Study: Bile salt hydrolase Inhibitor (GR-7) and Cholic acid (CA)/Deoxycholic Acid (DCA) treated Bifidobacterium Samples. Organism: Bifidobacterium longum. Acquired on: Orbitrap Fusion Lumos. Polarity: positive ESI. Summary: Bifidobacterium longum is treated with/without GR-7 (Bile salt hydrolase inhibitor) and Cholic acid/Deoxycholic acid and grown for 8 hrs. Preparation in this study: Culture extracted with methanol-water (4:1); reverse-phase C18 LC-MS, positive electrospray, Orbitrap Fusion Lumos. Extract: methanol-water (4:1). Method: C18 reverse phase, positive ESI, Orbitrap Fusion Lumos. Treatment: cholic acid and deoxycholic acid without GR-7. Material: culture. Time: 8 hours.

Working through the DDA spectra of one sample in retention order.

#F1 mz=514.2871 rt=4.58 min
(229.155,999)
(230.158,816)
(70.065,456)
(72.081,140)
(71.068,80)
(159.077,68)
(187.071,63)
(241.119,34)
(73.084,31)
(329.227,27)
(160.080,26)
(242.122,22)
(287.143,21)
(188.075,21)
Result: The ion is C23H40N5O8+.
Fragment ions: 70.065 C4H8N+; 72.081 C4H10N+; 159.077 C6H11N2O3+; 187.071 C7H11N2O4+; 229.155 C11H21N2O3+

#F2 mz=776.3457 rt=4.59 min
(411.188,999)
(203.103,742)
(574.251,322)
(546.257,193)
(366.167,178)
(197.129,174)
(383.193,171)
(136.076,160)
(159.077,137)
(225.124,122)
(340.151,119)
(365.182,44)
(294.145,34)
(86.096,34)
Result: Ion C35H50N7O13+, likely [M+H]+ of C35H49N7O13; structure open.
Candidates for C35H49N7O13 [M+H]+, with the chance of each: CC(C)CC(NC(=O)C1CCC(=O)N1)C(=O)NC(CC(=O)O)C(=O)NC(C)C(=O)NC(Cc1ccc(O)cc1)C(=O)N1CCCC1C(=O)NC(CO)C(=O)O (in silico) (10%); not listed (90%)
Fragment ions: 136.076 C8H10NO+; 159.077 C6H11N2O3+; 197.129 C10H17N2O2+; 225.124 C11H17N2O3+; 365.182 C17H25N4O5+; 383.193 C17H27N4O6+; 411.188 C18H27N4O7+; 574.251 C27H36N5O9+

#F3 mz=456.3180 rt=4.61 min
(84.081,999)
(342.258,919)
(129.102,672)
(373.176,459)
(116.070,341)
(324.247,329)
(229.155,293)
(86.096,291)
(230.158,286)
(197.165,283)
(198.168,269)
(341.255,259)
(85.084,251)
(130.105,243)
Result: Ion C22H42N5O5+, likely [M+H]+ of C22H41N5O5; structure open.
Fragment ions: 84.081 C5H10N+; 86.096 C5H12N+; 116.070 C5H10NO2+; 129.102 C6H13N2O+; 197.165 C11H21N2O+; 229.155 C11H21N2O3+; 341.255 C17H33N4O3+

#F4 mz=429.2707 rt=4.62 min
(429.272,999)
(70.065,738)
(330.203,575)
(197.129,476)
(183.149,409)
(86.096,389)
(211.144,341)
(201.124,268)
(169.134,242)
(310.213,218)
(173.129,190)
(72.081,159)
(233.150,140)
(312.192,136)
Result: The ion is C20H37N4O6+. Likely class: Polypeptides.
Fragment ions: 70.065 C4H8N+; 72.081 C4H10N+; 86.096 C5H12N+; 169.134 C9H17N2O+; 173.129 C8H17N2O2+; 183.149 C10H19N2O+; 197.129 C10H17N2O2+; 201.124 C9H17N2O3+; 211.144 C11H19N2O2+; 233.150 C10H21N2O4+; 310.213 C16H28N3O3+; 312.192 C15H26N3O4+; 429.272 C20H37N4O6+ (precursor)

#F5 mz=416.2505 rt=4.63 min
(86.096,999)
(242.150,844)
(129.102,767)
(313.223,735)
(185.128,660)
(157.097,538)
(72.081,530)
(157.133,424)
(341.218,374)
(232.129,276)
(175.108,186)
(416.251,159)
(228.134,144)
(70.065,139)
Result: Ion C18H34N5O6+, likely [M+H]+ of C18H33N5O6; structure open. Likely class: Polypeptides.
Candidates for C18H33N5O6 [M+H]+, with the chance of each: CCC(C)C(N)C(=O)NC(C)C(=O)NCC(=O)NC(C(=O)NCC(=O)O)C(C)C (in silico) (9%); CC(C)CC(N)C(=O)NC(C)C(=O)NCC(=O)NC(C(=O)NCC(=O)O)C(C)C (in silico) (3%); not listed (88%)
Fragment ions: 70.065 C4H8N+; 72.081 C4H10N+; 86.096 C5H12N+; 129.102 C6H13N2O+; 157.097 C7H13N2O2+; 157.133 C8H17N2O+; 175.108 C7H15N2O3+; 185.128 C9H17N2O2+; 228.134 C10H18N3O3+; 232.129 C9H18N3O4+; 242.150 C11H20N3O3+; 313.223 C15H29N4O3+; 341.218 C16H29N4O4+; 416.251 C18H34N5O6+ (precursor)

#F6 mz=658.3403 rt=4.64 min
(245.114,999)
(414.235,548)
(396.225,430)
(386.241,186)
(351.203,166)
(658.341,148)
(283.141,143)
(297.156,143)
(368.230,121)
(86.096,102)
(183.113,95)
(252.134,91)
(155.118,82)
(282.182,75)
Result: Ion C28H48N7O11+, likely [M+H]+ of C28H47N7O11; structure open.
Fragment ions: 86.096 C5H12N+; 155.118 C8H15N2O+; 183.113 C9H15N2O2+; 252.134 C12H18N3O3+; 282.182 C14H24N3O3+; 283.141 C12H19N4O4+; 297.156 C13H21N4O4+; 351.203 C17H27N4O4+; 658.341 C28H48N7O11+ (precursor)

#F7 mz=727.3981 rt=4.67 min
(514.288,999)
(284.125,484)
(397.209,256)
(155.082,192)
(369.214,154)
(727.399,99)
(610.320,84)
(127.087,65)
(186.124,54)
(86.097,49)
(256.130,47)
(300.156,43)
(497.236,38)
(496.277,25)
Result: Ion C32H55N8O11+, likely [M+H]+ of C32H54N8O11; structure open. Likely class: Carboxylic acids and derivatives.
Candidates for C32H54N8O11 [M+H]+, with the chance of each: CCC(C)C(NC(=O)C(CCC(=O)O)NC(=O)CNC(=O)C1CCCN1C(=O)C(NC(=O)C(N)CC(N)=O)C(C)C)C(=O)NC(C(=O)O)C(C)C (in silico) (8%); CC(C)CC(NC(=O)C(CCC(=O)O)NC(=O)CNC(=O)C1CCCN1C(=O)C(NC(=O)C(N)CC(N)=O)C(C)C)C(=O)NC(C(=O)O)C(C)C (in silico) (3%); not listed (89%)
Fragment ions: 86.097 C5H12N+; 127.087 C6H11N2O+; 155.082 C7H11N2O2+; 186.124 C8H16N3O2+; 727.399 C32H55N8O11+ (precursor)

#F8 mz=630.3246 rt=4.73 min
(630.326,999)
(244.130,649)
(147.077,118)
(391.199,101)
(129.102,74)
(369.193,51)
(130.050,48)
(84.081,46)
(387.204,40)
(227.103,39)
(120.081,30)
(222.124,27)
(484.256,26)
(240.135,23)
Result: Ion C30H44N7O8+, likely [M+H]+ of C30H43N7O8; structure open. Likely class: Polypeptides.
Candidates for C30H43N7O8 [M+H]+, with the chance of each: NCCCCC(NC(=O)C1CCC(=O)N1)C(=O)NC(Cc1ccccc1)C(=O)N1CCCC1C(=O)NC(CCC(N)=O)C(=O)O (in silico) (23%); not listed (77%)
Fragment ions: 84.081 C5H10N+; 120.081 C8H10N+; 129.102 C6H13N2O+; 130.050 C5H8NO3+; 147.077 C5H11N2O3+; 222.124 C11H16N3O2+; 391.199 C21H29NO6+•; 630.326 C30H44N7O8+ (precursor)

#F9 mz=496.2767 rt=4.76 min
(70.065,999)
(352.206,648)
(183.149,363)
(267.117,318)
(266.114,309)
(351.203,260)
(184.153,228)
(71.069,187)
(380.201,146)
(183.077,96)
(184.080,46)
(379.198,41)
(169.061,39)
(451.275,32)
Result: Ion C23H38N5O7+, likely [M+H]+ of C23H37N5O7; structure open. Likely class: Polypeptides.
Fragment ions: 70.065 C4H8N+; 183.077 C8H11N2O3+; 183.149 C10H19N2O+; 266.114 C12H16N3O4+; 351.203 C17H27N4O4+; 379.198 C18H27N4O5+

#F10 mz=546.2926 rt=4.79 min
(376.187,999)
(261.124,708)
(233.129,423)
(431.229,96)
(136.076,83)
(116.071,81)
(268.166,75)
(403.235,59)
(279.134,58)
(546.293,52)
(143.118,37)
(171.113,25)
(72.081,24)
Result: Ion C27H40N5O7+, likely [M+H]+ of C27H39N5O7; structure open. Likely class: Polypeptides.
Candidates for C27H39N5O7 [M+H]+, with the chance of each: CC(N)C(=O)NC(C(=O)N1CCCC1C(=O)NC(Cc1ccc(O)cc1)C(=O)N1CCCC1C(=O)O)C(C)C (9%); CCC(C)C(NC(=O)CN)C(=O)N1CCCC1C(=O)NC(Cc1ccc(O)cc1)C(=O)N1CCCC1C(=O)O (in silico) (3%); not listed (88%)
Fragment ions: 116.071 C5H10NO2+; 136.076 C8H10NO+; 233.129 C13H17N2O2+; 261.124 C14H17N2O3+; 268.166 C13H22N3O3+; 279.134 C14H19N2O4+; 376.187 C19H26N3O5+; 431.229 C22H31N4O5+; 546.293 C27H40N5O7+ (precursor)

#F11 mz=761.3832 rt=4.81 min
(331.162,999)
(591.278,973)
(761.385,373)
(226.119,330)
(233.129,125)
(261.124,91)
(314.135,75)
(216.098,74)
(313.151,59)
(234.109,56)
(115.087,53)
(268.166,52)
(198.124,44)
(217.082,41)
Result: Ion C35H53N8O11+, likely [M+H]+ of C35H52N8O11; structure open.
Fragment ions: 115.087 C5H11N2O+; 198.124 C9H16N3O2+; 226.119 C10H16N3O3+; 233.129 C13H17N2O2+; 261.124 C14H17N2O3+; 268.166 C13H22N3O3+; 761.385 C35H53N8O11+ (precursor)

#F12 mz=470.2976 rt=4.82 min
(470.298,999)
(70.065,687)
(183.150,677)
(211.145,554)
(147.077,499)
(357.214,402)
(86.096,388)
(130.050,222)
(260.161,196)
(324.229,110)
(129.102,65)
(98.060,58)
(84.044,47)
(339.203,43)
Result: Ion C22H40N5O6+, likely [M+H]+ of C22H39N5O6; structure open. Likely class: Polypeptides.
Fragment ions: 70.065 C4H8N+; 84.044 C4H6NO+; 86.096 C5H12N+; 98.060 C5H8NO+; 129.102 C6H13N2O+; 130.050 C5H8NO3+; 147.077 C5H11N2O3+; 183.150 C10H19N2O+; 211.145 C11H19N2O2+; 260.161 C11H22N3O4+; 324.229 C17H30N3O3+; 339.203 C16H27N4O4+; 470.298 C22H40N5O6+ (precursor)

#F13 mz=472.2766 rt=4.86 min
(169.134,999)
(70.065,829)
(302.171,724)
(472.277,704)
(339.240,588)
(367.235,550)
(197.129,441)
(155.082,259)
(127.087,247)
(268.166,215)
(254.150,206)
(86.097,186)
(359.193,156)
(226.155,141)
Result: Ion C21H38N5O7+, likely [M+H]+ of C21H37N5O7; structure open. Likely class: Polypeptides.
Candidates for C21H37N5O7 [M+H]+, with the chance of each: CC(C)CC(N)C(=O)NCC(=O)N1CCCC1C(=O)NC(C(=O)NC(CO)C(=O)O)C(C)C (in silico) (5%); CCC(C)C(N)C(=O)NCC(=O)N1CCCC1C(=O)NC(C(=O)NC(CO)C(=O)O)C(C)C (in silico) (5%); not listed (90%)
Fragment ions: 70.065 C4H8N+; 86.097 C5H12N+; 127.087 C6H11N2O+; 155.082 C7H11N2O2+; 169.134 C9H17N2O+; 197.129 C10H17N2O2+; 226.155 C11H20N3O2+; 254.150 C12H20N3O3+; 268.166 C13H22N3O3+; 302.171 C13H24N3O5+; 339.240 C17H31N4O3+; 359.193 C15H27N4O6+; 367.235 C18H31N4O4+; 472.277 C21H38N5O7+ (precursor)

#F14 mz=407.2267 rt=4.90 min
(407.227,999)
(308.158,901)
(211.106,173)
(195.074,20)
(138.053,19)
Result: Ion C18H32N4NaO5+, likely [M+Na]+ of C18H32N4O5; structure open. Likely class: Polypeptides.
Candidates for C18H32N4O5 [M+Na]+, with the chance of each: CCC(C)C(N)C(=O)NCC(=O)N1CCCC1C(=O)NC(C(=O)O)C(C)C (in silico) (12%); CC(C)CC(N)C(=O)NCC(=O)N1CCCC1C(=O)NC(C(=O)O)C(C)C (in silico) (12%); not listed (76%)
Fragment ions: 211.106 C8H16N2NaO3+; 308.158 C13H23N3NaO4+; 407.227 C18H32N4NaO5+ (precursor)

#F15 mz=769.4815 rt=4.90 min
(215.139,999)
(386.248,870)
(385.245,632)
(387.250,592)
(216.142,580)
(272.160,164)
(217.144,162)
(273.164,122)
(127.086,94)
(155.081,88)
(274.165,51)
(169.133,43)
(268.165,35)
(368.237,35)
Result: The ion is C36H65N8O10+. Likely class: Polypeptides.
Fragment ions: 127.086 C6H11N2O+; 155.081 C7H11N2O2+; 169.133 C9H17N2O+; 215.139 C10H19N2O3+; 272.160 C12H22N3O4+; 386.248 C27H32NO+; 387.250 C20H31N6O2+

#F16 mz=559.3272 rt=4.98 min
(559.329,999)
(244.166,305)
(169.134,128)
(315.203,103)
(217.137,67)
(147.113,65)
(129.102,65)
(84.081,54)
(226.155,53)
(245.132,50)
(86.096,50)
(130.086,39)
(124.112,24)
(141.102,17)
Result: Ion C25H47N6O6S+, likely [M+H]+ of C25H46N6O6S; structure open. Likely class: Polypeptides.
Fragment ions: 84.081 C5H10N+; 86.096 C5H12N+; 124.112 C8H14N+; 129.102 C6H13N2O+; 130.086 C6H12NO2+; 141.102 C7H13N2O+; 147.113 C6H15N2O2+; 169.134 C9H17N2O+; 217.137 C10H21N2OS+; 226.155 C11H20N3O2+; 244.166 C11H22N3O3+; 559.329 C25H47N6O6S+ (precursor)

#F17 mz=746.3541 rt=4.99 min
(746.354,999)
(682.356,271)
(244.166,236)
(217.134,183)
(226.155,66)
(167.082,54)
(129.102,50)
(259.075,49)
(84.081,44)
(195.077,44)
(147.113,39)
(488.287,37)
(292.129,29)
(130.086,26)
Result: Ion C35H52N7O9S+, likely [M+H]+ of C35H51N7O9S; structure open. Likely class: Polypeptides.
Candidates for C35H51N7O9S [M+H]+, with the chance of each: CS(=O)CCC(NC(=O)C1CCC(=O)N1)C(=O)N1CCCC1C(=O)NC(Cc1ccccc1)C(=O)N1CCCC1C(=O)NC(CCCCN)C(=O)O (in silico) (21%); not listed (79%)
Fragment ions: 84.081 C5H10N+; 129.102 C6H13N2O+; 130.086 C6H12NO2+; 147.113 C6H15N2O2+; 167.082 C8H11N2O2+; 195.077 C9H11N2O3+; 217.134 C13H17N2O+; 226.155 C11H20N3O2+; 244.166 C11H22N3O3+; 682.356 C34H48N7O8+; 746.354 C35H52N7O9S+ (precursor)

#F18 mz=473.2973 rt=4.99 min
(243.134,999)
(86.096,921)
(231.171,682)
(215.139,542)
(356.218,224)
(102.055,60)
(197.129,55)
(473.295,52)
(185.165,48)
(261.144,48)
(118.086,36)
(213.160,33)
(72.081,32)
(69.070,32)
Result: Ion C22H41N4O7+, likely [M+H]+ of C22H40N4O7; structure open.
Fragment ions: 86.096 C5H12N+; 102.055 C4H8NO2+; 185.165 C10H21N2O+; 197.129 C10H17N2O2+; 215.139 C10H19N2O3+; 231.171 C11H23N2O3+; 243.134 C11H19N2O4+; 261.144 C11H21N2O5+; 356.218 C17H30N3O5+; 473.295 C22H41N4O7+ (precursor)

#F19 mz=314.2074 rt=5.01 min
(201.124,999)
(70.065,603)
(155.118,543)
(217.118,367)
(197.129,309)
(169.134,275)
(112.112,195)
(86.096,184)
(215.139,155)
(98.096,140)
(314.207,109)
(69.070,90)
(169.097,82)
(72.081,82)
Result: Ion C15H28N3O4+, likely [M+H]+ of C15H27N3O4; structure open. Likely class: Carboxylic acids and derivatives.
Fragment ions: 69.070 C5H9+; 70.065 C4H8N+; 72.081 C4H10N+; 86.096 C5H12N+; 98.096 C6H12N+; 112.112 C7H14N+; 155.118 C8H15N2O+; 169.097 C8H13N2O2+; 169.134 C9H17N2O+; 197.129 C10H17N2O2+; 201.124 C9H17N2O3+; 215.139 C10H19N2O3+; 217.118 C9H17N2O4+; 314.207 C15H28N3O4+ (precursor)

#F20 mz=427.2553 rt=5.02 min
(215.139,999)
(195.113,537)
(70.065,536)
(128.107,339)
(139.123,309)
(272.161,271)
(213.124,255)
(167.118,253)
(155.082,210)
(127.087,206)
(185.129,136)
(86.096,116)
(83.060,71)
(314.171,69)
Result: The ion is C20H35N4O6+. Likely class: Polypeptides.
Fragment ions: 70.065 C4H8N+; 83.060 C4H7N2+; 86.096 C5H12N+; 127.087 C6H11N2O+; 128.107 C7H14NO+; 139.123 C8H15N2+; 155.082 C7H11N2O2+; 167.118 C9H15N2O+; 185.129 C9H17N2O2+; 195.113 C10H15N2O2+; 213.124 C10H17N2O3+; 215.139 C10H19N2O3+; 272.161 C12H22N3O4+; 314.171 C14H24N3O5+
